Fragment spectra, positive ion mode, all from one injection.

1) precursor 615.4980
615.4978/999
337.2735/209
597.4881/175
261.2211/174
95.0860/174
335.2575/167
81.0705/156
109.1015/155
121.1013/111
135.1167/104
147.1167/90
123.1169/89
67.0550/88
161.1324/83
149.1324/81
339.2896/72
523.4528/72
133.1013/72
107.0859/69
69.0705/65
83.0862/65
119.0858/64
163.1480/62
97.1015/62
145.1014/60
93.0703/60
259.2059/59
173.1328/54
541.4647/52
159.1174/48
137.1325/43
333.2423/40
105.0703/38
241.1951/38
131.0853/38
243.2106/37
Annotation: Composition C39H67O5+; not identified further. Likely class: Glycerolipids. It comes off at 454 s.
Peak assignments: 67.0550: C5H7+ | 69.0705: C5H9+ | 81.0705: C6H9+ | 83.0862: C6H11+ | 93.0703: C7H9+ | 95.0860: C7H11+ | 97.1015: C7H13+ | 105.0703: C8H9+ | 107.0859: C8H11+ | 109.1015: C8H13+ | 119.0858: C9H11+ | 121.1013: C9H13+ | 123.1169: C9H15+ | 131.0853: C10H11+ | 133.1013: C10H13+ | 135.1167: C10H15+ | 137.1325: C10H17+ | 145.1014: C11H13+ | 147.1167: C11H15+ | 149.1324: C11H17+ | 159.1174: C12H15+ | 161.1324: C12H17+ | 163.1480: C12H19+ | 173.1328: C13H17+ | 241.1951: C18H25+ | 243.2106: C18H27+ | 259.2059: C18H27O+ | 261.2211: C18H29O+ | 333.2423: C21H33O3+ | 335.2575: C21H35O3+ | 337.2735: C21H37O3+ | 339.2896: C21H39O3+ | 523.4528: C36H59O2+ (C3H8O3 lost) | 597.4881: C39H65O4+ (H2O lost) | 615.4978: C39H67O5+ precursor

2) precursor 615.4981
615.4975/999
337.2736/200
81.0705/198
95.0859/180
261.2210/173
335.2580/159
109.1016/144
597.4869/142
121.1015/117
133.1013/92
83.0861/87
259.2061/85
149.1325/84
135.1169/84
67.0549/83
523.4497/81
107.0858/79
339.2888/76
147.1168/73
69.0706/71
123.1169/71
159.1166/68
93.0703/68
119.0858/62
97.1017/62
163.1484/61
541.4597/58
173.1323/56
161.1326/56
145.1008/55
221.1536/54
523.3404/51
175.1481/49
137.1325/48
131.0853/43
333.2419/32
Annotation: Composition C39H67O5+; not identified further. It comes off at 446 s.
Peak assignments: 67.0549: C5H7+ | 69.0706: C5H9+ | 81.0705: C6H9+ | 83.0861: C6H11+ | 93.0703: C7H9+ | 95.0859: C7H11+ | 97.1017: C7H13+ | 107.0858: C8H11+ | 109.1016: C8H13+ | 119.0858: C9H11+ | 121.1015: C9H13+ | 123.1169: C9H15+ | 131.0853: C10H11+ | 133.1013: C10H13+ | 135.1169: C10H15+ | 137.1325: C10H17+ | 145.1008: C11H13+ | 147.1168: C11H15+ | 149.1325: C11H17+ | 159.1166: C12H15+ | 161.1326: C12H17+ | 163.1484: C12H19+ | 173.1323: C13H17+ | 175.1481: C13H19+ | 221.1536: C14H21O2+ | 259.2061: C18H27O+ | 261.2210: C18H29O+ | 333.2419: C21H33O3+ | 335.2580: C21H35O3+ | 337.2736: C21H37O3+ | 339.2888: C21H39O3+ | 597.4869: C39H65O4+ (H2O lost) | 615.4975: C39H67O5+ precursor

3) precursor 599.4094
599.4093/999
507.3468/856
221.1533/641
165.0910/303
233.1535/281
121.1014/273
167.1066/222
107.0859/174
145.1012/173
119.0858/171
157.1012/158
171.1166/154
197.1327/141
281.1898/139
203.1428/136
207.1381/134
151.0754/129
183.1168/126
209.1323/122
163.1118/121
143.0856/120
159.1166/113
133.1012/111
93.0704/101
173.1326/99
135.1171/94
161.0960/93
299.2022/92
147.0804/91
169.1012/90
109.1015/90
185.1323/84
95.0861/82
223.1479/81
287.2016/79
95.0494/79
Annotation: Composition C40H55O4+; not identified further. Likely class: Prenol lipids. It comes off at 439 s.
Peak assignments: 93.0704: C7H9+ | 95.0494: C6H7O+ | 95.0861: C7H11+ | 107.0859: C8H11+ | 109.1015: C8H13+ | 119.0858: C9H11+ | 121.1014: C9H13+ | 133.1012: C10H13+ | 135.1171: C10H15+ | 143.0856: C11H11+ | 145.1012: C11H13+ | 147.0804: C10H11O+ | 151.0754: C9H11O2+ | 157.1012: C12H13+ | 159.1166: C12H15+ | 161.0960: C11H13O+ | 163.1118: C11H15O+ | 165.0910: C10H13O2+ | 167.1066: C10H15O2+ | 169.1012: C13H13+ | 171.1166: C13H15+ | 173.1326: C13H17+ | 183.1168: C14H15+ | 185.1323: C14H17+ | 197.1327: C15H17+ | 203.1428: C14H19O+ | 207.1381: C13H19O2+ | 209.1323: C16H17+ | 221.1533: C14H21O2+ | 223.1479: C17H19+ | 233.1535: C15H21O2+ | 281.1898: C20H25O+ | 287.2016: C19H27O2+ | 507.3468: C33H47O4+ (C7H8 lost) | 599.4093: C40H55O4+ precursor

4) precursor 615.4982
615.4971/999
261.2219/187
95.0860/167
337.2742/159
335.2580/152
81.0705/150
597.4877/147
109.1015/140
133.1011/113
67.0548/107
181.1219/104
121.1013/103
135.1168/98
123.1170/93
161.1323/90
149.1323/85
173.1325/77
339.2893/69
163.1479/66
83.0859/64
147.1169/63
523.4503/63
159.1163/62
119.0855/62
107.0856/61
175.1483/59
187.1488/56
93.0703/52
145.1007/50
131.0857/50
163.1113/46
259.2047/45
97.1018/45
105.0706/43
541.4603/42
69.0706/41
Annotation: Composition C39H67O5+; not identified further. Likely class: Glycerolipids. It comes off at 436 s.
Peak assignments: 67.0548: C5H7+ | 69.0706: C5H9+ | 81.0705: C6H9+ | 83.0859: C6H11+ | 93.0703: C7H9+ | 95.0860: C7H11+ | 97.1018: C7H13+ | 105.0706: C8H9+ | 107.0856: C8H11+ | 109.1015: C8H13+ | 119.0855: C9H11+ | 121.1013: C9H13+ | 123.1170: C9H15+ | 131.0857: C10H11+ | 133.1011: C10H13+ | 135.1168: C10H15+ | 145.1007: C11H13+ | 147.1169: C11H15+ | 149.1323: C11H17+ | 159.1163: C12H15+ | 161.1323: C12H17+ | 163.1113: C11H15O+ | 163.1479: C12H19+ | 173.1325: C13H17+ | 175.1483: C13H19+ | 181.1219: C11H17O2+ | 187.1488: C14H19+ | 261.2219: C18H29O+ | 335.2580: C21H35O3+ | 337.2742: C21H37O3+ | 339.2893: C21H39O3+ | 523.4503: C36H59O2+ (C3H8O3 lost) | 597.4877: C39H65O4+ (H2O lost) | 615.4971: C39H67O5+ precursor

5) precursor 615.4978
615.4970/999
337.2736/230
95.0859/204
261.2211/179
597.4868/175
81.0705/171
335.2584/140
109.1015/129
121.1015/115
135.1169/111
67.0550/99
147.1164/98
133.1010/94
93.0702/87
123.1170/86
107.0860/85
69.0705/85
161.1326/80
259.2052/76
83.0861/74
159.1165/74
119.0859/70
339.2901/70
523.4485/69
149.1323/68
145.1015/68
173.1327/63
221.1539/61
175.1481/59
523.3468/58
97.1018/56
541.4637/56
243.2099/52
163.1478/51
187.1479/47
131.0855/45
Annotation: Composition C39H67O5+; not identified further. Likely class: Glycerolipids. It comes off at 447 s.
Peak assignments: 67.0550: C5H7+ | 69.0705: C5H9+ | 81.0705: C6H9+ | 83.0861: C6H11+ | 93.0702: C7H9+ | 95.0859: C7H11+ | 97.1018: C7H13+ | 107.0860: C8H11+ | 109.1015: C8H13+ | 119.0859: C9H11+ | 121.1015: C9H13+ | 123.1170: C9H15+ | 131.0855: C10H11+ | 133.1010: C10H13+ | 135.1169: C10H15+ | 145.1015: C11H13+ | 147.1164: C11H15+ | 149.1323: C11H17+ | 159.1165: C12H15+ | 161.1326: C12H17+ | 163.1478: C12H19+ | 173.1327: C13H17+ | 175.1481: C13H19+ | 187.1479: C14H19+ | 221.1539: C14H21O2+ | 259.2052: C18H27O+ | 261.2211: C18H29O+ | 335.2584: C21H35O3+ | 337.2736: C21H37O3+ | 339.2901: C21H39O3+ | 541.4637: C36H61O3+ (C3H6O2 lost) | 597.4868: C39H65O4+ (H2O lost) | 615.4970: C39H67O5+ precursor

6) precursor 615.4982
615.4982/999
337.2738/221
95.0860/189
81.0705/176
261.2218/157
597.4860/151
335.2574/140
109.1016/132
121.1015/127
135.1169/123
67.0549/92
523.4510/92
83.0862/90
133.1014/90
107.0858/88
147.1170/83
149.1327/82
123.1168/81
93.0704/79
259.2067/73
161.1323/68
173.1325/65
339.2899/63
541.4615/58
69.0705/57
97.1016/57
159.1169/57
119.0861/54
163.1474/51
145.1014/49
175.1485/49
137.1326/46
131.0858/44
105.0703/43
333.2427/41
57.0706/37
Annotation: Composition C39H67O5+; not identified further. Likely class: Glycerolipids. It comes off at 449 s.
Peak assignments: 57.0706: C4H9+ | 67.0549: C5H7+ | 69.0705: C5H9+ | 81.0705: C6H9+ | 83.0862: C6H11+ | 93.0704: C7H9+ | 95.0860: C7H11+ | 97.1016: C7H13+ | 105.0703: C8H9+ | 107.0858: C8H11+ | 109.1016: C8H13+ | 119.0861: C9H11+ | 121.1015: C9H13+ | 123.1168: C9H15+ | 131.0858: C10H11+ | 133.1014: C10H13+ | 135.1169: C10H15+ | 137.1326: C10H17+ | 145.1014: C11H13+ | 147.1170: C11H15+ | 149.1327: C11H17+ | 159.1169: C12H15+ | 161.1323: C12H17+ | 163.1474: C12H19+ | 173.1325: C13H17+ | 175.1485: C13H19+ | 259.2067: C18H27O+ | 261.2218: C18H29O+ | 333.2427: C21H33O3+ | 335.2574: C21H35O3+ | 337.2738: C21H37O3+ | 339.2899: C21H39O3+ | 523.4510: C36H59O2+ (C3H8O3 lost) | 541.4615: C36H61O3+ (C3H6O2 lost) | 615.4982: C39H67O5+ precursor

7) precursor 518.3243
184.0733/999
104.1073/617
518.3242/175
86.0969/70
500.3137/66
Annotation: Lipid: LPC 18:3 (C26H48NO7P, [M+H]+). It comes off at 457 s.
Peak assignments: 86.0969: C5H12N+ | 104.1073: C5H14NO+ | 184.0733: C5H15NO4P+ | 500.3137: C26H47NO6P+ (H2O lost) | 518.3242: C26H49NO7P+ precursor

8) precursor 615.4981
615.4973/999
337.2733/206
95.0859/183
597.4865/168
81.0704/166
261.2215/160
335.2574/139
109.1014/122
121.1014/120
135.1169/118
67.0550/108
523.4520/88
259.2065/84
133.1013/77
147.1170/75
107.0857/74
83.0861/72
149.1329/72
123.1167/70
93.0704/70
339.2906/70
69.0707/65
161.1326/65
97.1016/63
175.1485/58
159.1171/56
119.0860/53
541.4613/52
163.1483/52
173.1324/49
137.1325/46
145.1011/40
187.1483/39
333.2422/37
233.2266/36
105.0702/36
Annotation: C39H67O5+; most likely C39H66O5 as [M+H]+. No structure assigned. Likely class: Glycerolipids. It comes off at 448 s.
Peak assignments: 67.0550: C5H7+ | 69.0707: C5H9+ | 81.0704: C6H9+ | 83.0861: C6H11+ | 93.0704: C7H9+ | 95.0859: C7H11+ | 97.1016: C7H13+ | 105.0702: C8H9+ | 107.0857: C8H11+ | 109.1014: C8H13+ | 119.0860: C9H11+ | 121.1014: C9H13+ | 123.1167: C9H15+ | 133.1013: C10H13+ | 135.1169: C10H15+ | 137.1325: C10H17+ | 145.1011: C11H13+ | 147.1170: C11H15+ | 149.1329: C11H17+ | 159.1171: C12H15+ | 161.1326: C12H17+ | 163.1483: C12H19+ | 173.1324: C13H17+ | 175.1485: C13H19+ | 187.1483: C14H19+ | 233.2266: C17H29+ | 259.2065: C18H27O+ | 261.2215: C18H29O+ | 333.2422: C21H33O3+ | 335.2574: C21H35O3+ | 337.2733: C21H37O3+ | 339.2906: C21H39O3+ | 523.4520: C36H59O2+ (C3H8O3 lost) | 541.4613: C36H61O3+ (C3H6O2 lost) | 615.4973: C39H67O5+ precursor

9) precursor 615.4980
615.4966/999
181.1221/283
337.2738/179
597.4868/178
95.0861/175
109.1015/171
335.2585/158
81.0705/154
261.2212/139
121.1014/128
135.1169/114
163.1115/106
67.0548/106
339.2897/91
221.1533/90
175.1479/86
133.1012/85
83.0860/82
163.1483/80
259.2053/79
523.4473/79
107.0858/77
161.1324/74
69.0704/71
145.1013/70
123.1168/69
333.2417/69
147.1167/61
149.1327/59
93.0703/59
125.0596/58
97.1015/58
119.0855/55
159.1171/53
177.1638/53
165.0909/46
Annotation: Composition C39H67O5+; not identified further. Likely class: Glycerolipids. It comes off at 437 s.
Peak assignments: 67.0548: C5H7+ | 69.0704: C5H9+ | 81.0705: C6H9+ | 83.0860: C6H11+ | 93.0703: C7H9+ | 95.0861: C7H11+ | 97.1015: C7H13+ | 107.0858: C8H11+ | 109.1015: C8H13+ | 119.0855: C9H11+ | 121.1014: C9H13+ | 123.1168: C9H15+ | 125.0596: C7H9O2+ | 133.1012: C10H13+ | 135.1169: C10H15+ | 145.1013: C11H13+ | 147.1167: C11H15+ | 149.1327: C11H17+ | 159.1171: C12H15+ | 161.1324: C12H17+ | 163.1115: C11H15O+ | 163.1483: C12H19+ | 165.0909: C10H13O2+ | 175.1479: C13H19+ | 177.1638: C13H21+ | 181.1221: C11H17O2+ | 221.1533: C14H21O2+ | 259.2053: C18H27O+ | 261.2212: C18H29O+ | 335.2585: C21H35O3+ | 337.2738: C21H37O3+ | 339.2897: C21H39O3+ | 597.4868: C39H65O4+ (H2O lost) | 615.4966: C39H67O5+ precursor

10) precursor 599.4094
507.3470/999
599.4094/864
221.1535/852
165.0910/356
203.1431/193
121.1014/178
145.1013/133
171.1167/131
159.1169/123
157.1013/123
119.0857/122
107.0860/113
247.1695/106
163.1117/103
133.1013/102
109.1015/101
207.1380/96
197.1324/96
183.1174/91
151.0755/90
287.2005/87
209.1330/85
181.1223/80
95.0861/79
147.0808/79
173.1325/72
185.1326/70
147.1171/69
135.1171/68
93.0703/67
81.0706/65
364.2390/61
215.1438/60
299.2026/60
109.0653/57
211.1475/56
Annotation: Composition C40H55O4+; not identified further. Likely class: Prenol lipids. It comes off at 445 s.
Peak assignments: 81.0706: C6H9+ | 93.0703: C7H9+ | 95.0861: C7H11+ | 107.0860: C8H11+ | 109.0653: C7H9O+ | 109.1015: C8H13+ | 119.0857: C9H11+ | 121.1014: C9H13+ | 133.1013: C10H13+ | 135.1171: C10H15+ | 145.1013: C11H13+ | 147.0808: C10H11O+ | 147.1171: C11H15+ | 151.0755: C9H11O2+ | 157.1013: C12H13+ | 159.1169: C12H15+ | 163.1117: C11H15O+ | 165.0910: C10H13O2+ | 171.1167: C13H15+ | 173.1325: C13H17+ | 181.1223: C11H17O2+ | 183.1174: C14H15+ | 185.1326: C14H17+ | 197.1324: C15H17+ | 203.1431: C14H19O+ | 207.1380: C13H19O2+ | 209.1330: C16H17+ | 211.1475: C16H19+ | 215.1438: C15H19O+ | 221.1535: C14H21O2+ | 247.1695: C16H23O2+ | 287.2005: C19H27O2+ | 507.3470: C33H47O4+ (C7H8 lost) | 599.4094: C40H55O4+ precursor

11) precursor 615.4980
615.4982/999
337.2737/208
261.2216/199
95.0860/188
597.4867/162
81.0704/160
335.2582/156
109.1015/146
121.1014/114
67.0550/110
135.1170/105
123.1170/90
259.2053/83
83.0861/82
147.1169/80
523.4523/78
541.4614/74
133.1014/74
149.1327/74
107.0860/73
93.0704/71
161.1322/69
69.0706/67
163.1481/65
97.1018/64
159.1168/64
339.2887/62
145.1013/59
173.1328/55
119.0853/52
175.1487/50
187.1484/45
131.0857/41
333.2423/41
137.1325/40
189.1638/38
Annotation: Composition C39H67O5+; not identified further. Likely class: Glycerolipids. It comes off at 451 s.
Peak assignments: 67.0550: C5H7+ | 69.0706: C5H9+ | 81.0704: C6H9+ | 83.0861: C6H11+ | 93.0704: C7H9+ | 95.0860: C7H11+ | 97.1018: C7H13+ | 107.0860: C8H11+ | 109.1015: C8H13+ | 119.0853: C9H11+ | 121.1014: C9H13+ | 123.1170: C9H15+ | 131.0857: C10H11+ | 133.1014: C10H13+ | 135.1170: C10H15+ | 137.1325: C10H17+ | 145.1013: C11H13+ | 147.1169: C11H15+ | 149.1327: C11H17+ | 159.1168: C12H15+ | 161.1322: C12H17+ | 163.1481: C12H19+ | 173.1328: C13H17+ | 175.1487: C13H19+ | 187.1484: C14H19+ | 189.1638: C14H21+ | 259.2053: C18H27O+ | 261.2216: C18H29O+ | 333.2423: C21H33O3+ | 335.2582: C21H35O3+ | 337.2737: C21H37O3+ | 339.2887: C21H39O3+ | 523.4523: C36H59O2+ (C3H8O3 lost) | 541.4614: C36H61O3+ (C3H6O2 lost) | 597.4867: C39H65O4+ (H2O lost) | 615.4982: C39H67O5+ precursor

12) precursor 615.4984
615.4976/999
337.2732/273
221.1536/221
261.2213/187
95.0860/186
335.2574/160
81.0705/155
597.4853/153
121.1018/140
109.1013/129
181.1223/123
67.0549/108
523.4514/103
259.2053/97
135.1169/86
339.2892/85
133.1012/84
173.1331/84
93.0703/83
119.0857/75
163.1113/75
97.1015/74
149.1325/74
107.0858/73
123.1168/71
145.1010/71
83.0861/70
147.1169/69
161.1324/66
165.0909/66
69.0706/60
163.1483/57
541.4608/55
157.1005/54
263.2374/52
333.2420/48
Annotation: Composition C39H67O5+; not identified further. Likely class: Glycerolipids. It comes off at 438 s.
Peak assignments: 67.0549: C5H7+ | 69.0706: C5H9+ | 81.0705: C6H9+ | 83.0861: C6H11+ | 93.0703: C7H9+ | 95.0860: C7H11+ | 97.1015: C7H13+ | 107.0858: C8H11+ | 109.1013: C8H13+ | 119.0857: C9H11+ | 121.1018: C9H13+ | 123.1168: C9H15+ | 133.1012: C10H13+ | 135.1169: C10H15+ | 145.1010: C11H13+ | 147.1169: C11H15+ | 149.1325: C11H17+ | 157.1005: C12H13+ | 161.1324: C12H17+ | 163.1113: C11H15O+ | 163.1483: C12H19+ | 165.0909: C10H13O2+ | 173.1331: C13H17+ | 181.1223: C11H17O2+ | 221.1536: C14H21O2+ | 259.2053: C18H27O+ | 261.2213: C18H29O+ | 263.2374: C18H31O+ | 333.2420: C21H33O3+ | 335.2574: C21H35O3+ | 337.2732: C21H37O3+ | 339.2892: C21H39O3+ | 523.4514: C36H59O2+ (C3H8O3 lost) | 541.4608: C36H61O3+ (C3H6O2 lost) | 615.4976: C39H67O5+ precursor

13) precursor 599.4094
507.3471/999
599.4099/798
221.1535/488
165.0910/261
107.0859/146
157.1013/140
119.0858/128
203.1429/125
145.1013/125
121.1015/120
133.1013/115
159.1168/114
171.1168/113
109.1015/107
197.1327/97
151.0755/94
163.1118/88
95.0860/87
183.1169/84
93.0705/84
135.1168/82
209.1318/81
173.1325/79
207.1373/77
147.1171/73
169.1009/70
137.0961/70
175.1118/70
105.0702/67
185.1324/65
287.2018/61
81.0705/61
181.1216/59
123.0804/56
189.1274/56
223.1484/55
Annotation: Composition C40H55O4+; not identified further. Likely class: Prenol lipids. It comes off at 444 s.
Peak assignments: 81.0705: C6H9+ | 93.0705: C7H9+ | 95.0860: C7H11+ | 105.0702: C8H9+ | 107.0859: C8H11+ | 109.1015: C8H13+ | 119.0858: C9H11+ | 121.1015: C9H13+ | 123.0804: C8H11O+ | 133.1013: C10H13+ | 135.1168: C10H15+ | 137.0961: C9H13O+ | 145.1013: C11H13+ | 147.1171: C11H15+ | 151.0755: C9H11O2+ | 157.1013: C12H13+ | 159.1168: C12H15+ | 163.1118: C11H15O+ | 165.0910: C10H13O2+ | 169.1009: C13H13+ | 171.1168: C13H15+ | 173.1325: C13H17+ | 175.1118: C12H15O+ | 183.1169: C14H15+ | 185.1324: C14H17+ | 189.1274: C13H17O+ | 197.1327: C15H17+ | 203.1429: C14H19O+ | 221.1535: C14H21O2+ | 223.1484: C17H19+ | 287.2018: C19H27O2+ | 507.3471: C33H47O4+ (C7H8 lost) | 599.4099: C40H55O4+ precursor

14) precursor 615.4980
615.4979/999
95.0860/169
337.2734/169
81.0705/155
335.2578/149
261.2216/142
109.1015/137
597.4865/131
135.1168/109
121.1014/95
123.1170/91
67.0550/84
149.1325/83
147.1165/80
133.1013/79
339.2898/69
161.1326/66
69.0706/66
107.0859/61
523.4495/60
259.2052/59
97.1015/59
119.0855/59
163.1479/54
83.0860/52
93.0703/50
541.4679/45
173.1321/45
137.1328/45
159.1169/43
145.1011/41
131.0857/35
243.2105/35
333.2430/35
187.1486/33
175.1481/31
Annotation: Composition C39H67O5+; not identified further. It comes off at 455 s.
Peak assignments: 67.0550: C5H7+ | 69.0706: C5H9+ | 81.0705: C6H9+ | 83.0860: C6H11+ | 93.0703: C7H9+ | 95.0860: C7H11+ | 97.1015: C7H13+ | 107.0859: C8H11+ | 109.1015: C8H13+ | 119.0855: C9H11+ | 121.1014: C9H13+ | 123.1170: C9H15+ | 131.0857: C10H11+ | 133.1013: C10H13+ | 135.1168: C10H15+ | 137.1328: C10H17+ | 145.1011: C11H13+ | 147.1165: C11H15+ | 149.1325: C11H17+ | 159.1169: C12H15+ | 161.1326: C12H17+ | 163.1479: C12H19+ | 173.1321: C13H17+ | 175.1481: C13H19+ | 187.1486: C14H19+ | 243.2105: C18H27+ | 259.2052: C18H27O+ | 261.2216: C18H29O+ | 333.2430: C21H33O3+ | 335.2578: C21H35O3+ | 337.2734: C21H37O3+ | 339.2898: C21H39O3+ | 615.4979: C39H67O5+ precursor

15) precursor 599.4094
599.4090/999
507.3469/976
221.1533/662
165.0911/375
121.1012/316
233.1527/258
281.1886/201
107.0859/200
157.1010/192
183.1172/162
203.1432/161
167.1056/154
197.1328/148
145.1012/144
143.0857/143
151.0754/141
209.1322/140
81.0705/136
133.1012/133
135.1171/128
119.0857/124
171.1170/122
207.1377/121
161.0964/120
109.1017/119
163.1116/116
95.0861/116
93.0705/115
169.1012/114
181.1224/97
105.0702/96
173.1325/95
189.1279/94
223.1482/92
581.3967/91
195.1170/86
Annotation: Composition C40H55O4+; not identified further. Likely class: Prenol lipids. It comes off at 442 s.
Peak assignments: 81.0705: C6H9+ | 93.0705: C7H9+ | 95.0861: C7H11+ | 105.0702: C8H9+ | 107.0859: C8H11+ | 109.1017: C8H13+ | 119.0857: C9H11+ | 121.1012: C9H13+ | 133.1012: C10H13+ | 135.1171: C10H15+ | 143.0857: C11H11+ | 145.1012: C11H13+ | 151.0754: C9H11O2+ | 157.1010: C12H13+ | 161.0964: C11H13O+ | 163.1116: C11H15O+ | 165.0911: C10H13O2+ | 169.1012: C13H13+ | 171.1170: C13H15+ | 173.1325: C13H17+ | 181.1224: C11H17O2+ | 183.1172: C14H15+ | 189.1279: C13H17O+ | 195.1170: C15H15+ | 197.1328: C15H17+ | 203.1432: C14H19O+ | 207.1377: C13H19O2+ | 209.1322: C16H17+ | 221.1533: C14H21O2+ | 223.1482: C17H19+ | 507.3469: C33H47O4+ (C7H8 lost) | 599.4090: C40H55O4+ precursor

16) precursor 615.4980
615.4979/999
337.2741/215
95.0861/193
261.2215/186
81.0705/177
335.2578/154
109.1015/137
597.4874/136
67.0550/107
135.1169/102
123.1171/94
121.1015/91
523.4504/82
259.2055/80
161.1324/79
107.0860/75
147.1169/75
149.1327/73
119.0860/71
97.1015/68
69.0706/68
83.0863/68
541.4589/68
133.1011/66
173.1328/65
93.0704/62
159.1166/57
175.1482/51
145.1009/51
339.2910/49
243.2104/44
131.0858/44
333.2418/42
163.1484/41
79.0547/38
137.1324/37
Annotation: Composition C39H67O5+; not identified further. It comes off at 453 s.
Peak assignments: 67.0550: C5H7+ | 69.0706: C5H9+ | 79.0547: C6H7+ | 81.0705: C6H9+ | 83.0863: C6H11+ | 93.0704: C7H9+ | 95.0861: C7H11+ | 97.1015: C7H13+ | 107.0860: C8H11+ | 109.1015: C8H13+ | 119.0860: C9H11+ | 121.1015: C9H13+ | 123.1171: C9H15+ | 131.0858: C10H11+ | 133.1011: C10H13+ | 135.1169: C10H15+ | 137.1324: C10H17+ | 145.1009: C11H13+ | 147.1169: C11H15+ | 149.1327: C11H17+ | 159.1166: C12H15+ | 161.1324: C12H17+ | 163.1484: C12H19+ | 173.1328: C13H17+ | 175.1482: C13H19+ | 243.2104: C18H27+ | 259.2055: C18H27O+ | 261.2215: C18H29O+ | 333.2418: C21H33O3+ | 335.2578: C21H35O3+ | 337.2741: C21H37O3+ | 339.2910: C21H39O3+ | 523.4504: C36H59O2+ (C3H8O3 lost) | 597.4874: C39H65O4+ (H2O lost) | 615.4979: C39H67O5+ precursor

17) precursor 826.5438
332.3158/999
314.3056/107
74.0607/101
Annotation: Not annotated. It comes off at 439 s.

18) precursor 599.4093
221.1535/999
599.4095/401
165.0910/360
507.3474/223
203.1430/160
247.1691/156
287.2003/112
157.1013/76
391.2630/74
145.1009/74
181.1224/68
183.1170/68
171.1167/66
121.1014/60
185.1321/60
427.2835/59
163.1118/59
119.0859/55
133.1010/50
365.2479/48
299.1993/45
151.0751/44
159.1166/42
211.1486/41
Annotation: Best ion formula, uncertain: C40H55O4+. It comes off at 448 s.
Peak assignments: 119.0859: C9H11+ | 121.1014: C9H13+ | 133.1010: C10H13+ | 145.1009: C11H13+ | 151.0751: C9H11O2+ | 157.1013: C12H13+ | 159.1166: C12H15+ | 163.1118: C11H15O+ | 165.0910: C10H13O2+ | 171.1167: C13H15+ | 181.1224: C11H17O2+ | 183.1170: C14H15+ | 185.1321: C14H17+ | 203.1430: C14H19O+ | 211.1486: C16H19+ | 221.1535: C14H21O2+ | 247.1691: C16H23O2+ | 287.2003: C19H27O2+ | 365.2479: C25H33O2+ | 391.2630: C27H35O2+ | 427.2835: C27H39O4+ (C13H16 lost) | 507.3474: C33H47O4+ (C7H8 lost) | 599.4095: C40H55O4+ precursor

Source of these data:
Organism: Goeppertia ornata
Acquired on: Orbitrap Fusion
Setting: botanical garden, adult live plants
Material: leaf
Data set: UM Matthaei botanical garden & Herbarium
